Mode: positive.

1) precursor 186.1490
83.049, 191 <C5H7O+>
84.045, 76 <C4H6NO+>
85.029, 131 <C4H5O2+>
98.060, 49 <C5H8NO+ loss of C5H12O>
112.076, 84 <C6H10NO+ loss of C4H10O>
113.000, 69
114.055, 180 <C5H8NO2+ loss of C5H12>
126.055, 87
127.075, 1000 <C7H11O2+ loss of C3H9N>
140.071, 158
144.066, 49
186.149, 68 <C10H20NO2+ (precursor)>
Annotation: Ion C10H20NO2+, likely [M]+ of C10H20NO2; structure open. Class: Organonitrogen compounds. (p = 0.95). tR 5.9 min.
Structure candidates for C10H20NO2 [M]+, most likely first: Senecioylcholine, CC(C)=CC(=O)OCC[N+](C)(C)C, p=0.07; trimethyl-[2-(2-methylbut-2-enoyloxy)ethyl]azanium, CC=C(C)C(=O)OCC[N+](C)(C)C, p=0.06; something else, p=0.87

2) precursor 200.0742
73.011, 51 <C3H5S+>
84.045, 57 <C4H6NO+>
98.060, 47 <C5H8NO+>
99.026, 218 <C5H7S+>
108.081, 32 <C7H10N+ loss of C2H4O2S>
126.092, 124 <C7H12NO+ loss of C2H2OS>
127.058, 70 <C7H11S+ loss of C2H3NO2>
136.076, 38 <C8H10NO+ loss of CH4OS>
140.071, 69 <C7H10NO2+ loss of C2H4S>
144.081, 36
145.032, 87 <C6H9O2S+ loss of C3H5N>
154.069, 640 <C8H12NS+ loss of CH2O2>
154.087, 195 <C8H12NO2+ loss of CH2S>
172.077, 67
172.095, 33
182.082, 54
182.117, 92
200.074, 1000 <C9H14NO2S+ (precursor)>
Annotation: Composition C9H14NO2S+; not identified further. (p = 0.99). tR 6.1 min.

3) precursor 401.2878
70.065, 201 <C4H8N+>
72.081, 231 <C4H10N+>
86.097, 598 <C5H12N+>
112.087, 24 <C5H10N3+>
130.086, 160 <C6H12NO2+>
142.098, 95 <C6H12N3O+>
147.113, 29 <C6H15N2O2+>
169.134, 31 <C9H17N2O+>
172.108, 249 <C7H14N3O2+>
185.165, 194 <C10H21N2O+>
189.135, 37 <C7H17N4O2+>
213.160, 43 <C11H21N2O2+>
271.177, 89 <C12H23N4O3+>
288.203, 27 <C12H26N5O3+>
384.260, 37 <C18H34N5O4+ loss of NH3>
401.288, 1000 <C18H37N6O4+ (precursor)>
Annotation: Ion C18H37N6O4+, likely [M+H]+ of C18H36N6O4; structure open. (p = 0.97). tR 6.2 min.

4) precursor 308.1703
85.029, 81 <C4H5O2+>
86.097, 374 <C5H12N+>
87.032, 66
97.029, 192 <C5H5O2+>
102.055, 145
112.040, 78
127.039, 99 <C6H7O3+>
128.107, 57 <C7H14NO+>
143.058, 74
146.118, 303 <C7H16NO2+>
161.069, 60
164.107, 68 <C10H14NO+>
168.102, 57
212.128, 229 <C11H18NO3+ loss of C2H8O4>
224.129, 206 <C12H18NO3+ loss of CH8O4>
230.139, 222 <C11H20NO4+ loss of C2H6O3>
272.149, 1000 <C13H22NO5+ loss of 2 H2O>
290.160, 826 <C13H24NO6+ loss of H2O>
Annotation: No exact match. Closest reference: a known compound, CC(C)CC(NC(C=O)C(O)C(O)C(O)CO)C(=O)O ([M+H]+ 294.1547), shifted by +14.0157 (+CH2). Likely C13H25NO7, observed as [M+H]+. Treat the relationship as a lead only. tR 6.3 min.

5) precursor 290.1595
81.034, 78 <C5H5O+>
85.029, 101 <C4H5O2+>
86.097, 507 <C5H12N+>
87.032, 115
97.029, 254 <C5H5O2+>
102.055, 200 <C4H8NO2+>
112.039, 95 <C5H6NO2+>
127.039, 132 <C6H7O3+>
143.058, 96
146.118, 307 <C7H16NO2+>
161.069, 81
164.107, 100 <C10H14NO+>
173.129, 84
212.129, 257 <C11H18NO3+ loss of C2H6O3>
224.129, 240 <C12H18NO3+ loss of CH6O3>
230.139, 249 <C11H20NO4+ loss of C2H4O2>
272.149, 1000 <C13H22NO5+ loss of H2O>
290.160, 457 <C13H24NO6+ (precursor)>
Annotation: Tentative composition C13H24NO6+. (p = 0.56). tR 6.3 min.

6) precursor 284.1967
81.045, 497 <C4H5N2+>
95.060, 166 <C5H7N2+>
107.061, 385 <C6H7N2+>
124.087, 417 <C6H10N3+>
125.071, 420 <C6H9N2O+>
142.098, 328 <C6H12N3O+>
248.176, 261 <C14H22N3O+ loss of 2 H2O>
266.186, 1000 <C14H24N3O2+ loss of H2O>
284.197, 718 <C14H26N3O3+ (precursor)>
Annotation: Ion C14H26N3O3+, likely [M+H]+ of C14H25N3O3; structure open. (p = 1.00). tR 6.4 min.
Structure candidates for C14H25N3O3 [M+H]+, most likely first: CCCCCC(O)CC(=O)NC(CO)Cc1cnc[nH]1 (in silico), p=0.07; CCC(O)CCCCC(=O)NC(CO)Cc1cnc[nH]1 (in silico), p=0.03; O=C(CCCCCCCO)NC(CO)Cc1cnc[nH]1 (in silico), p=0.03; something else, p=0.87

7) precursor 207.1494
72.081, 538 <C4H10N+>
84.045, 49 <C4H6NO+>
86.097, 49 <C5H12N+>
91.054, 390 <C7H7+>
120.081, 155 <C8H10N+ loss of C4H9NO>
136.076, 46 <C8H10NO+ loss of C4H9N>
190.123, 1000 <C12H16NO+ loss of NH3>
207.150, 231 <C12H19N2O+ (precursor)>
Annotation: Ion C12H19N2O+, likely [M+H]+ of C12H18N2O; structure open. Class: Benzene and substituted derivatives. (p = 0.99). tR 6.4 min.
Structure candidates for C12H18N2O [M+H]+, most likely first: N-(4-aminobutyl)-2-phenylacetamide, NCCCCNC(=O)Cc1ccccc1 (in silico), p=0.22; something else, p=0.78

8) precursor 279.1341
70.065, 236 <C4H8N+ pyrrolinium (proline/pyrrolidine immonium)>
81.070, 53
91.054, 123 <C7H7+ benzyl/tropylium>
95.086, 55
114.055, 42 <C5H8NO2+ (*N1CCCC1C(=O)O)>
116.071, 852 <C5H10NO2+ (*N1CCCC1C(=O)O)>
119.049, 132 <C8H7O+>
136.076, 1000 <C8H10NO+ tyrosine immonium>
147.045, 40 <C9H7O2+>
219.058, 99
279.134, 151 <C14H19N2O4+ (precursor)>
Annotation: Putatively tyrosyl-proline (C14H18N2O4, [M+H]+): NC(Cc1ccc(O)cc1)C(=O)N1CCCC1C(=O)O. tR 6.4 min.

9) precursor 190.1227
72.081, 202 <C4H10N+>
81.034, 80 <C5H5O+>
84.081, 60 <C5H10N+>
85.065, 79 <C5H9O+>
91.054, 602 <C7H7+ loss of C5H9NO>
98.060, 40 <C5H8NO+ loss of C7H8>
102.092, 67 <C5H12NO+ loss of C7H4>
120.081, 313 <C8H10N+ loss of C4H6O>
122.060, 52 <C7H8NO+ loss of C5H8>
136.076, 65 <C8H10NO+ loss of C4H6>
144.081, 42 <C10H10N+ loss of C2H6O>
144.102, 109
148.076, 134 <C9H10NO+ loss of C3H6>
162.091, 96 <C10H12NO+ loss of C2H4>
172.075, 50
172.097, 92
184.957, 37
190.123, 1000 <C12H16NO+ (precursor)>
Annotation: Composition C12H16NO+; not identified further. (p = 1.00). tR 6.5 min.

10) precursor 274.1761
84.045, 365 <C4H6NO+>
86.097, 802 <C5H12N+>
115.087, 70 <C5H11N2O+>
116.071, 57 <C5H10NO2+>
131.118, 43 <C6H15N2O+>
132.102, 42 <C6H14NO2+>
143.082, 62 <C6H11N2O2+>
144.066, 1000 <C6H10NO3+>
161.092, 948 <C6H13N2O3+>
257.150, 71 <C12H21N2O4+ loss of NH3>
274.176, 146 <C12H24N3O4+ (precursor)>
Annotation: Ion C12H24N3O4+, likely [M+H]+ of C12H23N3O4; structure open. Class: Carboxylic acids and derivatives. (p = 1.00). tR 6.5 min.
Structure candidates for C12H23N3O4 [M+H]+, most likely first: COC(=O)C(CCC(N)=O)NC(=O)C(N)CC(C)C (in silico), p=0.13; CCC(C)C(N)C(=O)NC(CCC(N)=O)C(=O)OC (in silico), p=0.05; something else, p=0.82

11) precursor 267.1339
74.060, 1000 <C3H8NO+>
120.081, 575 <C8H10N+ phenylalanine immonium>
166.087, 466 <C9H12NO2+ (*NC(Cc1ccccc1)C(=O)O)>
221.129, 82 <C12H17N2O2+ loss of CH2O2>
249.124, 43 <C13H17N2O3+ loss of H2O>
267.134, 111 <C13H19N2O4+ (precursor)>
Annotation: [M+H]+ of H-Thr-Phe-OH (C13H18N2O4); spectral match. OC(C)C(N)C(=O)NC(Cc1ccccc1)C(=O)O. Compound class: Carboxylic acids and derivatives. tR 6.5 min.

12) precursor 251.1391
72.081, 214 <C4H10N+ (*CCCCN)>
89.107, 156 <C4H13N2+ (*NCCCCN)>
135.044, 87 <C8H7O2+ (*C=Cc1ccc(O)c(O)c1)>
145.029, 105
163.039, 1000 <C9H7O3+ caffeoyl acylium>
234.113, 143 <C13H16NO3+ loss of NH3>
251.139, 182 <C13H19N2O3+ (precursor)>
Annotation: C13H18N2O3, seen as [M+H]+. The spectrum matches Caffeoyl putrescin, NCCCCNC(=O)C=Cc1ccc(O)c(O)c1 (MSI level 2). tR 6.7 min.

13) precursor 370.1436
72.081, 85 <C4H10N+>
88.039, 113 <C3H6NO2+>
89.107, 57 <C4H13N2+>
130.086, 55 <C6H12NO2+>
195.011, 1000 <C9H7O3S+>
370.144, 170 <C16H24N3O5S+ (precursor)>
Annotation: Tentative composition C16H24N3O5S+. (p = 0.83). tR 6.7 min.

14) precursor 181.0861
91.054, 167 <C7H7+ loss of C3H6O3>
119.049, 268 <C8H7O+ loss of C2H6O2>
122.036, 55
131.049, 74 <C9H7O+ loss of CH6O2>
135.044, 45 <C8H7O2+ loss of C2H6O>
137.060, 1000 <C8H9O2+ loss of C2H4O>
151.076, 199 <C9H11O2+ loss of CH2O>
163.039, 44
181.083, 46
Annotation: Composition C10H13O3+; not identified further. Class: Phenols. (p = 1.00). tR 6.9 min.
Structure candidates, most likely first: COc1cc(CCC=O)ccc1O as [M+H]+, p=0.05; 1-(4-hydroxy-3-methoxyphenyl)propane-1,3-diol, COc1cc(C(O)CCO)ccc1O as [M+H-H2O]+, p=0.05; something else, p=0.90

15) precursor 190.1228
72.081, 168 <C4H10N+>
81.034, 45 <C5H5O+>
87.044, 24
91.054, 560 <C7H7+ loss of C5H9NO>
98.060, 29 <C5H8NO+ loss of C7H8>
120.081, 309 <C8H10N+ loss of C4H6O>
136.076, 70 <C8H10NO+ loss of C4H6>
144.081, 34 <C10H10N+ loss of C2H6O>
144.102, 33
146.060, 28 <C9H8NO+ loss of C3H8>
148.076, 81 <C9H10NO+ loss of C3H6>
162.091, 75 <C10H12NO+ loss of C2H4>
166.945, 24
172.075, 37
172.097, 53
184.956, 60
190.123, 1000 <C12H16NO+ (precursor)>
Annotation: Composition C12H16NO+; not identified further. Class: Benzene and substituted derivatives. (p = 1.00). tR 6.9 min.

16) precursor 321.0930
84.045, 921 <C4H6NO+>
130.050, 476 <C5H8NO3+>
138.019, 402 <C6H4NO3+>
152.034, 86 <C7H6NO3+>
156.029, 133 <C6H6NO4+>
160.095, 82
166.050, 200 <C8H8NO3+>
174.040, 1000 <C6H8NO5+>
176.034, 135 <C9H6NO3+>
192.050, 808 <C6H10NO6+>
194.045, 934 <C9H8NO4+>
212.056, 531 <C9H10NO5+>
222.040, 190 <C10H8NO5+ loss of CH9NO4>
240.050, 372 <C10H10NO6+ loss of CH7NO3>
249.050, 125 <C11H9N2O5+ loss of H8O4>
258.061, 348 <C10H12NO7+ loss of CH5NO2>
276.072, 96 <C10H14NO8+ loss of CH3NO>
286.056, 138 <C11H12NO8+ loss of H2O + NH3>
Annotation: Ion C11H17N2O9+, likely [M+H]+ of C11H16N2O9; structure open. (p = 1.00). tR 7.0 min.

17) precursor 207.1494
72.081, 465 <C4H10N+>
91.054, 350 <C7H7+>
120.081, 164 <C8H10N+ loss of C4H9NO>
190.123, 1000 <C12H16NO+ loss of NH3>
207.150, 256 <C12H19N2O+ (precursor)>
Annotation: Ion C12H19N2O+, likely [M+H]+ of C12H18N2O; structure open. Class: Benzene and substituted derivatives. (p = 1.00). tR 7.0 min.
Structure candidates for C12H18N2O [M+H]+, most likely first: N-(4-aminobutyl)-2-phenylacetamide, NCCCCNC(=O)Cc1ccccc1 (in silico), p=0.22; something else, p=0.78

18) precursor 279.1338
70.065, 287 <C4H8N+ pyrrolinium (proline/pyrrolidine immonium)>
91.054, 141 <C7H7+ benzyl/tropylium>
114.055, 43 <C5H8NO2+ (*N1CCCC1C(=O)O)>
116.071, 932 <C5H10NO2+ (*N1CCCC1C(=O)O)>
119.049, 126 <C8H7O+>
136.076, 1000 <C8H10NO+ tyrosine immonium>
179.048, 42
219.057, 72
279.134, 153 <C14H19N2O4+ (precursor)>
Annotation: Neutral formula C14H18N2O4 ([M+H]+); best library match tyrosyl-proline, SMILES C1CC(C(=O)O)N(C(=O)C(N)Cc2ccc(O)cc2)C1. (Organic acids and derivatives > Carboxylic acids and derivatives). tR 7.0 min.

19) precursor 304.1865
70.065, 66 <C4H8N+>
74.060, 571 <C3H8NO+>
83.061, 62 <C4H7N2+>
84.045, 138 <C4H6NO+>
86.097, 560 <C5H12N+>
100.076, 306 <C5H10NO+>
101.071, 253 <C4H9N2O+>
110.060, 102 <C6H8NO+>
127.087, 103 <C6H11N2O+>
132.102, 303 <C6H14NO2+>
145.097, 1000 <C6H13N2O2+>
157.134, 112 <C8H17N2O+>
173.092, 653 <C7H13N2O3+>
187.144, 71 <C9H19N2O2+>
203.139, 119 <C9H19N2O3+>
233.150, 95 <C10H21N2O4+ loss of C3H5NO>
243.134, 42 <C11H19N2O4+ loss of C2H7NO>
286.176, 58 <C13H24N3O4+ loss of H2O>
Annotation: Ion C13H26N3O5+, likely [M+H]+ of C13H25N3O5; structure open. Class: Polypeptides. (p = 0.99). tR 7.1 min.
Structure candidates for C13H25N3O5 [M+H]+, most likely first: Ala-Thr-Leu, CC(C)CC(NC(=O)C(NC(=O)C(C)N)C(C)O)C(=O)O, p=0.11; Thr-Ala-Leu, CC(C)CC(NC(=O)C(C)NC(=O)C(N)C(C)O)C(=O)O, p=0.06; Ala-Thr-Ile, CCC(C)C(NC(=O)C(NC(=O)C(C)N)C(C)O)C(=O)O, p=0.04; something else, p=0.79

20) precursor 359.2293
72.081, 50 <C4H10N+>
86.097, 1000 <C5H12N+>
133.061, 187 <C4H9N2O3+>
199.181, 304 <C11H23N2O+>
227.176, 140 <C12H23N2O2+>
246.145, 67 <C10H20N3O4+>
Annotation: Ion C16H31N4O5+, likely [M+H]+ of C16H30N4O5; structure open. Class: Polypeptides. (p = 0.96). tR 7.2 min.

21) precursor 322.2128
70.066, 102
72.081, 515 <C4H10N+>
84.081, 56
86.097, 60
117.034, 44
145.029, 359
177.055, 1000 <C10H9O3+>
234.113, 913 <C13H16NO3+ loss of C4H12N2>
251.139, 110 <C13H19N2O3+ loss of C4H9N>
305.186, 243 <C17H25N2O3+ loss of NH3>
322.213, 442 <C17H28N3O3+ (precursor)>
Annotation: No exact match. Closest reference: a known compound, NCCCCNCCCNC(=O)C=Cc1ccccc1 ([M+H]+ 276.2070), shifted by +46.0055 (+CH2O2). So [M+H]+ of C17H27N3O3. The link is tentative. tR 7.2 min.

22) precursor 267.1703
70.066, 68 <C4H8N+>
72.081, 741 <C4H10N+>
74.060, 45 <C3H8NO+>
84.045, 51 <C4H6NO+>
84.081, 66 <C5H10N+>
110.071, 47
120.081, 65 <C8H10N+>
121.065, 75 <C8H9O+>
136.076, 86 <C8H10NO+>
137.060, 1000 <C8H9O2+>
179.071, 222 <C10H11O3+ loss of C4H12N2>
250.144, 798 <C14H20NO3+ loss of NH3>
267.170, 517 <C14H23N2O3+ (precursor)>
Annotation: Ion C14H23N2O3+, likely [M+H]+ of C14H22N2O3; structure open. (p = 0.98). tR 7.2 min.
Structure candidates for C14H22N2O3 [M+H]+, most likely first: COc1cc(CCC(=O)NCCCCN)ccc1O, p=0.58; something else, p=0.42

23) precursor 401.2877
70.065, 311 <C4H8N+>
72.081, 328 <C4H10N+>
84.081, 79 <C5H10N+>
86.097, 646 <C5H12N+>
110.071, 34 <C5H8N3+>
112.087, 46 <C5H10N3+>
115.087, 46 <C5H11N2O+>
129.102, 41 <C6H13N2O+>
130.086, 244 <C6H12NO2+>
142.098, 29 <C6H12N3O+>
156.113, 85 <C7H14N3O+>
172.108, 244 <C7H14N3O2+>
185.165, 261 <C10H21N2O+>
189.135, 47 <C7H17N4O2+>
213.160, 60 <C11H21N2O2+>
285.192, 68 <C13H25N4O3+>
384.261, 37 <C18H34N5O4+ loss of NH3>
401.288, 1000 <C18H37N6O4+ (precursor)>
Annotation: Ion C18H37N6O4+, likely [M+H]+ of C18H36N6O4; structure open. (p = 0.98). tR 7.2 min.

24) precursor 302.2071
70.066, 62 <C4H8N+>
72.081, 62 <C4H10N+>
86.097, 1000 <C5H12N+>
130.086, 48 <C6H12NO2+>
156.113, 45 <C7H14N3O+>
172.108, 82 <C7H14N3O2+>
185.165, 63 <C10H21N2O+>
189.123, 65 <C8H17N2O3+>
199.181, 234 <C11H23N2O+>
227.176, 62 <C12H23N2O2+ loss of C2H5NO2>
Annotation: Ion C14H28N3O4+, likely [M+H]+ of C14H27N3O4; structure open. (p = 0.96). tR 7.2 min.

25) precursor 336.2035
70.066, 347 <C4H8N+>
72.081, 47 <C4H10N+>
84.081, 111 <C5H10N+>
86.097, 79 <C5H12N+>
110.071, 40
112.087, 56 <C5H10N3+>
120.081, 1000 <C8H10N+>
129.102, 81 <C6H13N2O+>
130.086, 206 <C6H12NO2+>
172.108, 328 <C7H14N3O2+>
190.098, 200 <C10H12N3O+>
319.176, 73 <C16H23N4O3+ loss of NH3>
336.203, 772 <C16H26N5O3+ (precursor)>
Annotation: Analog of 2-(2-amino-3-phenylpropanamido)-5-carbamimidamidopentanoic acid (N=C(N)NCCCC(NC(=O)C(N)Cc1ccccc1)C(=O)O); mass difference +14.0157, +CH2. So [M+H]+ of C16H25N5O3. Probably one more CH2 (methylated form or homolog); the site is not known. The link is tentative. tR 7.3 min.

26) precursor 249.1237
70.065, 170 <C4H8N+>
72.081, 488 <C4H10N+>
84.045, 47 <C4H6NO+>
84.081, 77 <C5H10N+>
86.097, 160 <C5H12N+>
105.034, 94 <C7H5O+>
110.071, 94
120.081, 47 <C8H10N+>
123.044, 42 <C7H7O2+>
127.087, 47 <C6H11N2O+>
133.029, 771 <C8H5O2+>
134.060, 272 <C8H8NO+>
162.055, 61 <C9H8NO2+ loss of C4H9NO>
178.050, 45 <C9H8NO3+ loss of C4H9N>
204.102, 1000 <C12H14NO2+ loss of CH3NO>
221.129, 305 <C12H17N2O2+ loss of CO>
232.097, 166 <C13H14NO3+ loss of NH3>
249.124, 238 <C13H17N2O3+ (precursor)>
Annotation: Composition C13H17N2O3+; not identified further. (p = 0.98). tR 7.3 min.
Structure candidates for C13H16N2O3 [M+H]+, most likely first: NCCCCNC(=O)C=CC1=CC(=O)C(=O)C=C1 (in silico), p=0.17; something else, p=0.83

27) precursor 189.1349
70.066, 1000 <C4H8N+>
86.097, 160 <C5H12N+>
112.087, 62 <C5H10N3+ loss of C2H7NO2>
113.071, 49 <C5H9N2O+ loss of C2H8N2O>
130.086, 530 <C6H12NO2+ loss of CH5N3>
172.108, 171 <C7H14N3O2+ loss of NH3>
189.135, 362 <C7H17N4O2+ (precursor)>
Annotation: Level 3: related to the [M+H]+ ion of Arginine, N=C(N)NCCCC(N)C(=O)O, with +CH2 (+14.0157 Da). Ion C7H17N4O2+, neutral C7H16N4O2. Likely change: one more CH2 (methylated form or homolog). The link is tentative. tR 7.3 min.

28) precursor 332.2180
70.065, 72 <C4H8N+>
72.081, 344 <C4H10N+>
84.045, 203 <C4H6NO+>
84.081, 52 <C5H10N+>
86.097, 1000 <C5H12N+>
102.055, 372 <C4H8NO2+>
132.102, 284 <C6H14NO2+>
155.082, 240 <C7H11N2O2+>
173.092, 408 <C7H13N2O3+>
183.077, 51
185.165, 429 <C10H21N2O+>
197.129, 49 <C10H17N2O2+>
201.087, 239 <C8H13N2O4+>
201.124, 47 <C9H17N2O3+>
213.160, 164 <C11H21N2O2+>
243.134, 56 <C11H19N2O4+ loss of C4H11NO>
Annotation: Ion C15H30N3O5+, likely [M+H]+ of C15H29N3O5; structure open. (p = 0.99). tR 7.3 min.

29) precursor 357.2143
70.065, 326 <C4H8N+>
72.081, 115 <C4H10N+>
84.045, 60 <C4H6NO+>
84.081, 157 <C5H10N+>
86.097, 1000 <C5H12N+>
116.071, 238 <C5H10NO2+>
129.102, 192 <C6H13N2O+>
131.118, 209 <C6H15N2O+>
143.118, 46 <C7H15N2O+>
171.113, 86 <C8H15N2O2+>
187.108, 74 <C8H15N2O3+>
208.097, 50 <C11H14NO3+>
225.124, 98 <C11H17N2O3+>
226.119, 40 <C10H16N3O3+>
242.150, 309 <C11H20N3O3+>
Annotation: Ion C16H29N4O5+, likely [M+H]+ of C16H28N4O5; structure open. (p = 0.96). tR 7.3 min.
Structure candidates for C16H28N4O5 [M+H]+, most likely first: Ile-Gln-Pro, CCC(C)C(N)C(=O)NC(CCC(N)=O)C(=O)N1CCCC1C(=O)O, p=0.29; Leu-Gln-Pro, CC(C)CC(N)C(=O)NC(CCC(N)=O)C(=O)N1CCCC1C(=O)O, p=0.06; something else, p=0.65

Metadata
Source: Solanum lycopersicum
MS platform: Q Exactive
Material: Mesocarp
Method: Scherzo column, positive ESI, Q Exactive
Extract: methanol-water (1:1)
Project: Tomato Endophyte Positive Mode
